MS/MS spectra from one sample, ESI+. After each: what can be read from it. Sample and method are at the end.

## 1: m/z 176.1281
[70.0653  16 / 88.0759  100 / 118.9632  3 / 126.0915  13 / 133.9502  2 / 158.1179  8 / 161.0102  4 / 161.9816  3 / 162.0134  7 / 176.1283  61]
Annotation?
C8H18NO3+; most likely C8H17NO3 as [M+H]+. No structure assigned. Estimated probability 0.99. RT = 2.9 min.
Fragment ions: 70.0653 = C4H8N+ (loss of C4H10O3); 88.0759 = C4H10NO+ (loss of C4H8O2); 126.0915 = C7H12NO+ (loss of CH6O2); 158.1179 = C8H16NO2+ (loss of H2O); 176.1283 = C8H18NO3+ precursor
Structure candidates for C8H17NO3 [M+H]+, most likely first: 11% methyl 3-(2-hydroxypropylamino)-2-methylpropanoate, COC(=O)C(C)CNCC(C)O; 89% not listed

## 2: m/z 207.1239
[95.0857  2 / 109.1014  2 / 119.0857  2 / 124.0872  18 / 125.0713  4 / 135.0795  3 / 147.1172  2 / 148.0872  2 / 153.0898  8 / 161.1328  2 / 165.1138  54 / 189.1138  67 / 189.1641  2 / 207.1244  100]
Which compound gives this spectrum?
Ion formula C10H15N4O+; adduct and structure open. Estimated probability 0.99. RT = 2.9 min.
Fragment ions: 124.0872 = C6H10N3+ (loss of C4H5NO); 125.0713 = C6H9N2O+ (loss of C4H6N2); 153.0898 = C7H11N3O+•; 165.1138 = C8H13N4+ (loss of C2H2O); 189.1138 = C10H13N4+ (loss of H2O); 207.1244 = C10H15N4O+ precursor

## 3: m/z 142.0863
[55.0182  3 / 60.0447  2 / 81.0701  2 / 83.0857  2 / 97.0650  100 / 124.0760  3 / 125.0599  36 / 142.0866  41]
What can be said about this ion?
Ion formula C7H12NO2+; adduct and structure open. Estimated probability 1.00. RT = 3.2 min.
Fragment ions: 97.0650 = C6H9O+ (loss of CH3NO); 125.0599 = C7H9O2+ (loss of NH3); 142.0866 = C7H12NO2+ precursor

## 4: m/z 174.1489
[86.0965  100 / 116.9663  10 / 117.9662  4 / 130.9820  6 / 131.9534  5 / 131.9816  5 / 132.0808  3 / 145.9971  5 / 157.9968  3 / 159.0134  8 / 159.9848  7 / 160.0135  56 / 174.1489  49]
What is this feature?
C9H20NO2+; most likely C9H19NO2 as [M+H]+. No structure assigned. Estimated probability 0.93. RT = 3.6 min.
Fragment ions: 86.0965 = C5H12N+ (loss of C4H8O2); 174.1489 = C9H20NO2+ precursor

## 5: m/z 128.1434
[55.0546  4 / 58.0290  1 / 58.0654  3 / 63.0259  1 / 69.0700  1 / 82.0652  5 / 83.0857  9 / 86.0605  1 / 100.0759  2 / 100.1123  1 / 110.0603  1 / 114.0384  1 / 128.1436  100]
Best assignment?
C8H18N+; most likely C8H17N as [M+H]+. No structure assigned. Class: Organonitrogen compounds. Estimated probability 0.93. RT = 3.7 min.
Fragment ions: 55.0546 = C4H7+ (loss of C4H11N); 58.0654 = C3H8N+ (loss of C5H10); 69.0700 = C5H9+ (loss of C3H9N); 83.0857 = C6H11+ (loss of C2H7N); 100.1123 = C6H14N+ (loss of C2H4); 128.1436 = C8H18N+ precursor
Structure candidates for C8H17N [M+H]+, most likely first: 30% N,N-Dimethylcyclohexanamine, CN(C)C1CCCCC1; 16% N-Ethylcyclohexylamine, CCNC1CCCCC1; 54% not listed

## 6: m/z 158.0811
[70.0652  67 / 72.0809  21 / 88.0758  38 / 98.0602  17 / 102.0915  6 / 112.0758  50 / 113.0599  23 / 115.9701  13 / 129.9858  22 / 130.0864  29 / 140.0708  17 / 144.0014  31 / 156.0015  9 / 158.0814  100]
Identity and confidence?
C7H12NO3+; most likely C7H11NO3 as [M+H]+. No structure assigned. Estimated probability 0.78. RT = 4.0 min.
Fragment ions: 70.0652 = C4H8N+ (loss of C3H4O3); 72.0809 = C4H10N+ (loss of C3H2O3); 88.0758 = C4H10NO+ (loss of C3H2O2); 98.0602 = C5H8NO+ (loss of C2H4O2); 102.0915 = C5H12NO+ (loss of C2O2); 112.0758 = C6H10NO+ (loss of CH2O2); 113.0599 = C6H9O2+ (loss of CH3NO); 130.0864 = C6H12NO2+ (loss of CO); 140.0708 = C7H10NO2+ (loss of H2O); 158.0814 = C7H12NO3+ precursor

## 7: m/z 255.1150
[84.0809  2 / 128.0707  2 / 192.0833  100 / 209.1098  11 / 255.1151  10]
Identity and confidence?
C9H17F2N2O4+; most likely C9H16F2N2O4 as [M+H]+. No structure assigned. Class: Carboxylic acids and derivatives. Estimated probability 0.96. RT = 4.1 min.
Fragment ions: 192.0833 = C8H12F2NO2+ (loss of CH5NO2); 209.1098 = C8H15F2N2O2+ (loss of CH2O2); 255.1151 = C9H17F2N2O4+ precursor
Structure candidates for C9H16F2N2O4 [M+H]+, most likely first: 12% NC(CCCCNCC(F)(F)C(=O)O)C(=O)O (in silico); 4% NC(CCCCC(N)(C(=O)O)C(F)F)C(=O)O (in silico); 84% not listed

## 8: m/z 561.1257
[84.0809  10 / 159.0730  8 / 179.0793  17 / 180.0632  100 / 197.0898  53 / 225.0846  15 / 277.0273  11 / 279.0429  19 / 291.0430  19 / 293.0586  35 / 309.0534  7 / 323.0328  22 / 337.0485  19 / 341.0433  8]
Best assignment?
Unassigned. RT = 4.2 min

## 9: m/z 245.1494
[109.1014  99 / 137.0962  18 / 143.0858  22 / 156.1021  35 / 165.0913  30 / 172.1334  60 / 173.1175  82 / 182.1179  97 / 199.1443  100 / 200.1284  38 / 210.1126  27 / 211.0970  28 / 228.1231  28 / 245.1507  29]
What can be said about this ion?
C11H21N2O4+; most likely C11H20N2O4 as [M+H]+. No structure assigned. Class: Carboxylic acids and derivatives. Estimated probability 0.98. RT = 4.8 min.
Fragment ions: 109.1014 = C8H13+ (loss of C3H8N2O4); 137.0962 = C9H13O+ (loss of C2H8N2O3); 156.1021 = C8H14NO2+ (loss of C3H7NO2); 165.0913 = C10H13O2+ (loss of CH8N2O2); 172.1334 = C9H18NO2+ (loss of C2H3NO2); 173.1175 = C9H17O3+ (loss of C2H4N2O); 182.1179 = C10H16NO2+ (loss of CH5NO2); 199.1443 = C10H19N2O2+ (loss of CH2O2); 200.1284 = C10H18NO3+ (loss of CH3NO); 210.1126 = C11H16NO3+ (loss of H2O + NH3); 228.1231 = C11H18NO4+ (loss of NH3); 245.1507 = C11H21N2O4+ precursor

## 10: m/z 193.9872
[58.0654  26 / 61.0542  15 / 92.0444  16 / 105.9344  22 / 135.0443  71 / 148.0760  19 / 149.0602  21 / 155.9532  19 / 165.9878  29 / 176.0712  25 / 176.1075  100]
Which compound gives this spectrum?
Not annotated. RT = 5.9 min

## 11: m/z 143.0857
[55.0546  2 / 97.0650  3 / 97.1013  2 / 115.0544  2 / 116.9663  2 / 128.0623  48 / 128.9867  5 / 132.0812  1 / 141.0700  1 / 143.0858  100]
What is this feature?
Ion formula C11H11+; adduct and structure open. Estimated probability 1.00. RT = 6.5 min.
Fragment ions: 55.0546 = C4H7+ (loss of C7H4); 128.0623 = C10H8+•; 143.0858 = C11H11+ precursor

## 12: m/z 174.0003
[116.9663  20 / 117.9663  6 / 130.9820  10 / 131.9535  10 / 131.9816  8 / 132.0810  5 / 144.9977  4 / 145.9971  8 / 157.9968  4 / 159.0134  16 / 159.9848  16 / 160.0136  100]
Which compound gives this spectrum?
No confident match or formula. RT = 6.6 min

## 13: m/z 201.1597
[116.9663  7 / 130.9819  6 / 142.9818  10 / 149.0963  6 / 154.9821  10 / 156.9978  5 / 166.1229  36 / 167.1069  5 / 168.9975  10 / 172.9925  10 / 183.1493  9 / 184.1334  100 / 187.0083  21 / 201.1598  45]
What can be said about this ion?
Ion formula C10H21N2O2+; adduct and structure open. Estimated probability 0.99. RT = 7.1 min.
Fragment ions: 166.1229 = C10H16NO+ (loss of H2O + NH3); 183.1493 = C10H19N2O+ (loss of H2O); 184.1334 = C10H18NO2+ (loss of NH3); 201.1598 = C10H21N2O2+ precursor

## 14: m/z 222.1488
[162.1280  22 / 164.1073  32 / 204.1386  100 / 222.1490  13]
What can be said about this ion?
Ion formula C13H20NO2+; adduct and structure open. Estimated probability 1.00. RT = 8.2 min.
Fragment ions: 162.1280 = C11H16N+ (loss of C2H4O2); 164.1073 = C10H14NO+ (loss of C3H6O); 204.1386 = C13H18NO+ (loss of H2O); 222.1490 = C13H20NO2+ precursor

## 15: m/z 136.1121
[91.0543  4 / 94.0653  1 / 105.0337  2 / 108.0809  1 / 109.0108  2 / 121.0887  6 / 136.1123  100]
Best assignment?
Ion formula C9H14N+; adduct and structure open. Estimated probability 1.00. RT = 8.2 min.
Fragment ions: 91.0543 = C7H7+ (loss of C2H7N); 94.0653 = C6H8N+ (loss of C3H6); 108.0809 = C7H10N+ (loss of C2H4); 121.0887 = C8H11N+•; 136.1123 = C9H14N+ precursor

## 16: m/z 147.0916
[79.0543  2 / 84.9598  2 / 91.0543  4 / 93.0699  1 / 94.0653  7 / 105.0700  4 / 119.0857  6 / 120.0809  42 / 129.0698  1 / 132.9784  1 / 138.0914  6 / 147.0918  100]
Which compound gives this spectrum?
Ion formula C9H11N2+; adduct and structure open. Estimated probability 1.00. RT = 8.6 min.
Fragment ions: 91.0543 = C7H7+ (loss of C2H4N2); 94.0653 = C6H8N+ (loss of C3H3N); 105.0700 = C8H9+ (loss of CH2N2); 120.0809 = C8H10N+ (loss of HCN); 147.0918 = C9H11N2+ precursor
Structure candidates for C9H12N2O [M+H-H2O]+, most likely first: 10% NC(=O)C(N)Cc1ccccc1; 90% not listed

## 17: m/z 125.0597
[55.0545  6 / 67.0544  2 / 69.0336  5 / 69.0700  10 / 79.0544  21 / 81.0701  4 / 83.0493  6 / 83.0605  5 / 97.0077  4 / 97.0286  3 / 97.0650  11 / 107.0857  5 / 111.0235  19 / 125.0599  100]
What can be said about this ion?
Ion formula C7H9O2+; adduct and structure open. Estimated probability 1.00. RT = 8.7 min.
Fragment ions: 55.0545 = C4H7+ (loss of C3H2O2); 67.0544 = C5H7+ (loss of C2H2O2); 69.0336 = C4H5O+ (loss of C3H4O); 69.0700 = C5H9+ (loss of C2O2); 79.0544 = C6H7+ (loss of CH2O2); 81.0701 = C6H9+ (loss of CO2); 83.0493 = C5H7O+ (loss of C2H2O); 97.0286 = C5H5O2+ (loss of C2H4); 97.0650 = C6H9O+ (loss of CO); 125.0599 = C7H9O2+ precursor

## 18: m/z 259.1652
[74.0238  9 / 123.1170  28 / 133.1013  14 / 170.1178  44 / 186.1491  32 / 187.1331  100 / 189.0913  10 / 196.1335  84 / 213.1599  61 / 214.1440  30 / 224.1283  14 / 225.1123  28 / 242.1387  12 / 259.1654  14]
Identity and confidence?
C12H23N2O4+; most likely C12H22N2O4 as [M+H]+. No structure assigned. Estimated probability 0.88. RT = 9.4 min.
Fragment ions: 74.0238 = C2H4NO2+ (loss of C10H19NO2); 123.1170 = C9H15+ (loss of C3H8N2O4); 133.1013 = C10H13+ (loss of C2H10N2O4); 170.1178 = C9H16NO2+ (loss of C3H7NO2); 186.1491 = C10H20NO2+ (loss of C2H3NO2); 187.1331 = C10H19O3+ (loss of C2H4N2O); 196.1335 = C11H18NO2+ (loss of CH5NO2); 213.1599 = C11H21N2O2+ (loss of CH2O2); 214.1440 = C11H20NO3+ (loss of CH3NO); 224.1283 = C12H18NO3+ (loss of H2O + NH3); 242.1387 = C12H20NO4+ (loss of NH3); 259.1654 = C12H23N2O4+ precursor

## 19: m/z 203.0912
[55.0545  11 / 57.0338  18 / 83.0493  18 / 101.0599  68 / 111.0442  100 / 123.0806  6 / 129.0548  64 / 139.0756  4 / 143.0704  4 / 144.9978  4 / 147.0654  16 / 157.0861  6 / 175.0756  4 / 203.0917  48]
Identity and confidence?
C9H15O5+; most likely C9H14O5 as [M+H]+. No structure assigned. Estimated probability 0.70. RT = 10.0 min.
Fragment ions: 55.0545 = C4H7+ (loss of C5H8O5); 57.0338 = C3H5O+ (loss of C6H10O4); 83.0493 = C5H7O+ (loss of C4H8O4); 101.0599 = C5H9O2+ (loss of C4H6O3); 111.0442 = C6H7O2+ (loss of C3H8O3); 123.0806 = C8H11O+ (loss of CH4O4); 129.0548 = C6H9O3+ (loss of C3H6O2); 143.0704 = C7H11O3+ (loss of C2H4O2); 147.0654 = C6H11O4+ (loss of C3H4O); 157.0861 = C8H13O3+ (loss of CH2O2); 203.0917 = C9H15O5+ precursor
Structure candidates, most likely first: 9% 6-(2,3-dihydroxypropoxy)-6-oxohexanoic acid, O=C(O)CCCCC(=O)OCC(O)CO as [M+H-H2O]+; 3% 6-(oxiran-2-ylmethoxy)-6-oxohexanoic acid, O=C(O)CCCCC(=O)OCC1CO1 as [M+H]+; 3% O=C1CCCCC(=O)OCC(O)CO1 as [M+H]+ (in silico); 85% not listed

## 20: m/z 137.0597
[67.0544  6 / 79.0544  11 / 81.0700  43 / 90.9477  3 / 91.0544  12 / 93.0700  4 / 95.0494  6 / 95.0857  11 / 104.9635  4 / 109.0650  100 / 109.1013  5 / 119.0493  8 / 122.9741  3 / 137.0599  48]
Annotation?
Level 3: related to the [M+H]+ ion of 4-Methylcatechol, Cc1ccc(O)c(O)c1, with +C (+12.0000 Da). Formula C8H8O2, [M+H]+. The scaffold is a hypothesis. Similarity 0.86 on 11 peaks. RT = 10.1 min.
Fragment ions: 67.0544 = C5H7+ (loss of C3H2O2); 79.0544 = C6H7+ (loss of C2H2O2); 81.0700 = C6H9+ (loss of C2O2); 91.0544 = C7H7+ (loss of CH2O2); 93.0700 = C7H9+ (loss of CO2); 95.0494 = C6H7O+ (loss of C2H2O); 109.0650 = C7H9O+ (loss of CO); 119.0493 = C8H7O+ (loss of H2O); 137.0599 = C8H9O2+ precursor

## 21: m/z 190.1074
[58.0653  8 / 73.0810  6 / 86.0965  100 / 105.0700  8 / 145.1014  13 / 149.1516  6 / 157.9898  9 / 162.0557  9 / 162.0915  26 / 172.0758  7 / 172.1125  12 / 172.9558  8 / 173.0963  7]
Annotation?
Ion formula C8H16NO4+; adduct and structure open. Estimated probability 0.93. RT = 10.1 min.
Fragment ions: 58.0653 = C3H8N+ (loss of C5H8O4); 86.0965 = C5H12N+ (loss of C3H4O4)

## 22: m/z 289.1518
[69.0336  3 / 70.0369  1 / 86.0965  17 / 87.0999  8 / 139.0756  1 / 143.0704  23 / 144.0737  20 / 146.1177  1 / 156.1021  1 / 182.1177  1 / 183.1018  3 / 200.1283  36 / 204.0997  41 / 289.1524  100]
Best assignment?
Ion formula C14H22N2NaO3+; adduct and structure open. This ion alone may not settle the call. Estimated probability 0.95. RT = 10.5 min.
Fragment ions: 69.0336 = C4H5O+; 86.0965 = C5H12N+; 143.0704 = C7H11O3+ (loss of C7H11N2Na); 183.1018 = C10H15O3+ (loss of C4H7N2Na); 200.1283 = C10H18NO3+ (loss of C4H4NNa); 204.0997 = C10H15NNaO2+ (loss of C4H7NO); 289.1524 = C14H22N2NaO3+ precursor

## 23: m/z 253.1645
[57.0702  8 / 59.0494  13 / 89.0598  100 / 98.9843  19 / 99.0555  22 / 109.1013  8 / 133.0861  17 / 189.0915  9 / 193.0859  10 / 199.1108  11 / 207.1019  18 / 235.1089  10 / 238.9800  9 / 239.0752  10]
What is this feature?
C11H25O6+; most likely C11H24O6 as [M+H]+. No structure assigned. Class: Organooxygen compounds. Estimated probability 0.92. RT = 10.9 min.
Fragment ions: 57.0702 = C4H9+ (loss of C7H16O6); 59.0494 = C3H7O+ (loss of C8H18O5); 89.0598 = C4H9O2+ (loss of C7H16O4); 109.1013 = C8H13+ (loss of C3H12O6); 133.0861 = C6H13O3+ (loss of C5H12O3)
Structure candidates for C11H24O6 [M+H]+, most likely first: 6% 2,5,8,11,14-Pentaoxahexadecan-16-ol, COCCOCCOCCOCCOCCO; 4% OCCCOCCOCCOCCOCCO (in silico); 90% not listed

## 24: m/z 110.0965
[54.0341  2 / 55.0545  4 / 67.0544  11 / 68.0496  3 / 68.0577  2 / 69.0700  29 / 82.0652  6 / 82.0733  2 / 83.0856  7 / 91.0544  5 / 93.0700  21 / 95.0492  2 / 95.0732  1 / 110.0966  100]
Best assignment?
Ion formula C7H12N+; adduct and structure open. Estimated probability 1.00. RT = 11.2 min.
Fragment ions: 54.0341 = C3H4N+ (loss of C4H8); 55.0545 = C4H7+ (loss of C3H5N); 67.0544 = C5H7+ (loss of C2H5N); 68.0496 = C4H6N+ (loss of C3H6); 69.0700 = C5H9+ (loss of C2H3N); 82.0652 = C5H8N+ (loss of C2H4); 83.0856 = C6H11+ (loss of HCN); 93.0700 = C7H9+ (loss of NH3); 110.0966 = C7H12N+ precursor

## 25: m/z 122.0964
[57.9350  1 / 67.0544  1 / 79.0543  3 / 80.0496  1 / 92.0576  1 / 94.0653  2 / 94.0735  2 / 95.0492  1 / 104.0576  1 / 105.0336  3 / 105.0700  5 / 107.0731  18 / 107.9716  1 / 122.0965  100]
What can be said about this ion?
C8H12N+; most likely C8H11N as [M+H]+. No structure assigned. Estimated probability 0.97. RT = 11.2 min.
Fragment ions: 79.0543 = C6H7+ (loss of C2H5N); 80.0496 = C5H6N+ (loss of C3H6); 94.0653 = C6H8N+ (loss of C2H4); 105.0700 = C8H9+ (loss of NH3); 107.0731 = C7H9N+•; 122.0965 = C8H12N+ precursor
Structure candidates for C8H11N [M+H]+, most likely first: 32% 2,5-Xylidine, Cc1ccc(C)c(N)c1; 10% 2,3-Xylidine, Cc1cccc(N)c1C; 10% 2,4-Dimethylaniline, Cc1ccc(N)c(C)c1; 48% not listed

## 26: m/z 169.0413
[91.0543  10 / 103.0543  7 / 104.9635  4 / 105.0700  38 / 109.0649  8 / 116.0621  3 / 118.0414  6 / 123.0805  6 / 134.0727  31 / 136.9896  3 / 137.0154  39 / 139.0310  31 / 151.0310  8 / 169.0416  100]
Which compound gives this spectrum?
Ion formula C9H10ClO+; adduct and structure open. Estimated probability 0.99. RT = 11.4 min.
Fragment ions: 91.0543 = C7H7+ (loss of C2H3ClO); 103.0543 = C8H7+ (loss of CH3ClO); 105.0700 = C8H9+ (loss of CHClO); 109.0649 = C7H9O+ (loss of C2HCl); 134.0727 = C9H10O+•; 137.0154 = C8H6Cl+ (loss of CH4O); 139.0310 = C8H8Cl+ (loss of CH2O); 151.0310 = C9H8Cl+ (loss of H2O); 169.0416 = C9H10ClO+ precursor
Structure candidates for C9H11ClO2 [M+H-H2O]+, most likely first: 10% 1-(4-chlorophenyl)-2-methoxyethanol, COCC(O)c1ccc(Cl)cc1; 90% not listed

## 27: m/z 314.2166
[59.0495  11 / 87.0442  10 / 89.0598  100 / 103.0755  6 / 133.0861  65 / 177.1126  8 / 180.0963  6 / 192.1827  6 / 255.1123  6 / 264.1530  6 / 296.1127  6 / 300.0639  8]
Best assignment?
C13H32NO7+; most likely C13H28O7 as [M+NH4]+. No structure assigned. Class: Organooxygen compounds. Estimated probability 0.96. RT = 11.5 min.
Fragment ions: 59.0495 = C3H7O+; 87.0442 = C4H7O2+; 89.0598 = C4H9O2+; 103.0755 = C5H11O2+; 133.0861 = C6H13O3+ (loss of C7H19NO4)
Structure candidates for C13H28O7 [M+NH4]+, most likely first: 30% hexaethylene glycol monomethyl ether, COCCOCCOCCOCCOCCOCCO; 25% OCCCOCCOCCOCCOCCOCCO; 7% CC(O)COCCOCCOCCOCCOCCO; 38% not listed

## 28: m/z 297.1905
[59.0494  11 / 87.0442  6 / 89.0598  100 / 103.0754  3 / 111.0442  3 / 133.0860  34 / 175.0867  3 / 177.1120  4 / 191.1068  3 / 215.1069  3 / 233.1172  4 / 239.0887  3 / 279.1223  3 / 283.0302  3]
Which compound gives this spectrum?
C13H29O7+; most likely C13H28O7 as [M+H]+. No structure assigned. Class: Organooxygen compounds. Estimated probability 0.95. RT = 11.6 min.
Fragment ions: 59.0494 = C3H7O+; 87.0442 = C4H7O2+; 89.0598 = C4H9O2+; 133.0860 = C6H13O3+ (loss of C7H16O4)
Structure candidates for C13H28O7 [M+H]+, most likely first: 19% hexaethylene glycol monomethyl ether, COCCOCCOCCOCCOCCOCCO; 11% CC(CO)OCCOCCOCCOCCOCCO (in silico); 10% OCCCOCCOCCOCCOCCOCCO; 9% CC(O)COCCOCCOCCOCCOCCO; 51% not listed

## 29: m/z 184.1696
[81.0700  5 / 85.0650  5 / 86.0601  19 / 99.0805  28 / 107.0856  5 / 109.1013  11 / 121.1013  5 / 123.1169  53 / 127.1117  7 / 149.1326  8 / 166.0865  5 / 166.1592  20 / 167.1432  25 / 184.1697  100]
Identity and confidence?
Ion formula C11H22NO+; adduct and structure open. Estimated probability 0.98. RT = 11.7 min.
Fragment ions: 81.0700 = C6H9+ (loss of C5H13NO); 85.0650 = C5H9O+ (loss of C6H13N); 86.0601 = C4H8NO+ (loss of C7H14); 99.0805 = C6H11O+ (loss of C5H11N); 107.0856 = C8H11+ (loss of C3H11NO); 109.1013 = C8H13+ (loss of C3H9NO); 121.1013 = C9H13+ (loss of C2H9NO); 123.1169 = C9H15+ (loss of C2H7NO); 127.1117 = C8H15O+ (loss of C3H7N); 149.1326 = C11H17+ (loss of H2O + NH3); 166.1592 = C11H20N+ (loss of H2O); 167.1432 = C11H19O+ (loss of NH3); 184.1697 = C11H22NO+ precursor

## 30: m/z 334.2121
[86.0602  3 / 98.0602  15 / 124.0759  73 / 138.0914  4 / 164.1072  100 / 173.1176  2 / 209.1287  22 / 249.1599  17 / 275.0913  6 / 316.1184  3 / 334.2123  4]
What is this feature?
C18H28N3O3+; most likely C18H27N3O3 as [M+H]+. No structure assigned. Estimated probability 0.92. RT = 11.8 min.
Fragment ions: 98.0602 = C5H8NO+; 124.0759 = C7H10NO+; 138.0914 = C8H12NO+ (loss of C10H16N2O2); 164.1072 = C10H14NO+ (loss of C8H14N2O2); 209.1287 = C11H17N2O2+ (loss of C7H11NO); 249.1599 = C14H21N2O2+ (loss of C4H7NO); 334.2123 = C18H28N3O3+ precursor
Structure candidates for C18H27N3O3 [M+H]+, most likely first: 7% O=C1CCCN1C=CCC(CCN1CCCC1=O)N1CCCC1=O (in silico); 3% O=C1CCCN1C1CC(N2CCCC2=O)CC(N2CCCC2=O)C1 (in silico); 90% not listed

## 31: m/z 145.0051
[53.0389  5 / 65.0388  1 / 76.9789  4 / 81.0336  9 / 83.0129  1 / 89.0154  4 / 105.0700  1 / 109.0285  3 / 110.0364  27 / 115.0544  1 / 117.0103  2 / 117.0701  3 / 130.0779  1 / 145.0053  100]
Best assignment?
Ion formula C6H6ClO2+; adduct and structure open. Possibly formed in the source. Estimated probability 0.99. RT = 12.0 min.
Fragment ions: 53.0389 = C4H5+ (loss of C2HClO2); 65.0388 = C5H5+ (loss of CHClO2); 76.9789 = C2H2ClO+ (loss of C4H4O); 81.0336 = C5H5O+ (loss of CHClO); 89.0154 = C4H6Cl+ (loss of C2O2); 109.0285 = C6H5O2+ (loss of HCl); 110.0364 = C6H6O2+•; 117.0103 = C5H6ClO+ (loss of CO); 145.0053 = C6H6ClO2+ precursor

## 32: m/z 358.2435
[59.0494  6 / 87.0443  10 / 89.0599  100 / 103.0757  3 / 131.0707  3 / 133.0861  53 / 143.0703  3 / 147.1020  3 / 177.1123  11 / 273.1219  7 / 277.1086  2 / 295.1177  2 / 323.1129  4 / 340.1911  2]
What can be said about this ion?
C15H36NO8+; most likely C15H32O8 as [M+NH4]+. No structure assigned. Class: Organooxygen compounds. Estimated probability 0.97. RT = 12.0 min.
Fragment ions: 59.0494 = C3H7O+; 87.0443 = C4H7O2+; 89.0599 = C4H9O2+; 133.0861 = C6H13O3+; 177.1123 = C8H17O4+ (loss of C7H19NO4)
Structure candidates for C15H32O8 [M+NH4]+, most likely first: 30% COCCOCCOCCOCCOCCOCCOCCO; 19% OCCCOCCOCCOCCOCCOCCOCCO; 17% CC(O)COCCOCCOCCOCCOCCOCCO; 3% CC(CO)OCCOCCOCCOCCOCCOCCO (in silico); 31% not listed

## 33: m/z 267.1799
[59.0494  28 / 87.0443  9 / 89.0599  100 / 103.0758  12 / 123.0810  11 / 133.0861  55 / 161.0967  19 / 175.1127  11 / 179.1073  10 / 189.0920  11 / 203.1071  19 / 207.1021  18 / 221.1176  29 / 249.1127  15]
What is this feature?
C12H27O6+; most likely C12H26O6 as [M+H]+. No structure assigned. Estimated probability 0.94. RT = 12.2 min.
Fragment ions: 59.0494 = C3H7O+; 87.0443 = C4H7O2+ (loss of C8H20O4); 89.0599 = C4H9O2+ (loss of C8H18O4); 103.0758 = C5H11O2+ (loss of C7H16O4); 123.0810 = C8H11O+ (loss of C4H16O5); 133.0861 = C6H13O3+ (loss of C6H14O3); 179.1073 = C11H15O2+ (loss of CH12O4)

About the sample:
MS platform: Q Exactive HF
Material: river surface water
Setting: river, Luxembourg monitoring
Extract: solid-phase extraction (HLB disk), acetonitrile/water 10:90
Method: LC-HRMS Q Exactive HF, positive mode
Dataset: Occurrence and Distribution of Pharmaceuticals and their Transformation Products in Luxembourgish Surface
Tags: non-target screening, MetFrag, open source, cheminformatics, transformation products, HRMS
